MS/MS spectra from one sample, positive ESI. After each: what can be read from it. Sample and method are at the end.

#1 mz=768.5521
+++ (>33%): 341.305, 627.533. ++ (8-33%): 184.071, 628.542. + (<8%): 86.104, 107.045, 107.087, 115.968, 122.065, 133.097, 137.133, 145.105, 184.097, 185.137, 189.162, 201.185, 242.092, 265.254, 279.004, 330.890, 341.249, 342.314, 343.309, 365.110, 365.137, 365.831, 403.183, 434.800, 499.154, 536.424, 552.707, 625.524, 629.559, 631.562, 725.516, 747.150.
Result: The ion is C43H79NO8P+. Estimated probability 1.00. Retention 501 s.
Annotated peaks: 725.516: C41H74O8P+ (C2H5N lost) | 628.542: C37H75NO4P+ (C6H4O4 lost) | 627.533: C41H71O4+ (C2H8NO4P lost) | 536.424: C32H59NO3P+ | 341.305: C21H41O3+ | 341.249: C23H33O2+ | 279.004: C12H8O6P+ | 265.254: C18H33O+ | 201.185: C12H25O2+ | 184.097: C9H14NO3+ | 137.133: C10H17+

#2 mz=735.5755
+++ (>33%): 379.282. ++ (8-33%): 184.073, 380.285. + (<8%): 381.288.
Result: The ion is C42H80NaO8+. Estimated probability 0.95. Retention 488 s.
Annotated peaks: 379.282: C21H40NaO4+ | 184.073: C9H12O4+•

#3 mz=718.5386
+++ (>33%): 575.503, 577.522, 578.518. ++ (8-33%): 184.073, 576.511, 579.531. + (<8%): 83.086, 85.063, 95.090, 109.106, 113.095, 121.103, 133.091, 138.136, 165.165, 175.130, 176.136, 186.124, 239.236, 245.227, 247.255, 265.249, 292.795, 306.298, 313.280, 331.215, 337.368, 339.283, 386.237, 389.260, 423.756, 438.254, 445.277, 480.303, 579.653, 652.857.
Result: The ion is C39H77NO8P+. Estimated probability 0.99. Retention 551 s.
Annotated peaks: 577.522: C37H69O4+ (C2H8NO4P lost) | 576.511: C33H71NO4P+ (C6H6O4 lost) | 575.503: C37H67O4+ (C2H10NO4P lost) | 239.236: C16H31O+ | 184.073: C5H15NO4P+ | 165.165: C12H21+ | 83.086: C6H11+

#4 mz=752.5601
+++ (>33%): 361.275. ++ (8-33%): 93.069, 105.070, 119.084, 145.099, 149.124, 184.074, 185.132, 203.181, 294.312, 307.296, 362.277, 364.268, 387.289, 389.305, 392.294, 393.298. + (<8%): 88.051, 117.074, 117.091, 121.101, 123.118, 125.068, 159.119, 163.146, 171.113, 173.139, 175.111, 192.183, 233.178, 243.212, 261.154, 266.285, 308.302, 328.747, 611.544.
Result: The ion is C43H79NO7P+. Estimated probability 1.00. Retention 572 s.
Annotated peaks: 393.298: C24H41O4+ | 389.305: C25H41O3+ | 387.289: C25H39O3+ | 361.275: C23H37O3+ | 266.285: C18H36N+ | 243.212: C18H27+ | 185.132: C14H17+ | 184.074: C5H15NO4P+ | 175.111: C12H15O+ | 123.118: C9H15+ | 121.101: C9H13+ | 117.091: C6H13O2+ | 105.070: C8H9+ | 93.069: C7H9+

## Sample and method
Species: Homo sapiens
Acquired on: maXis
Clinical group: healthy
Method: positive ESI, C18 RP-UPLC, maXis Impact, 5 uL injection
Material: breast milk
Extract: methanol-water (4:1)
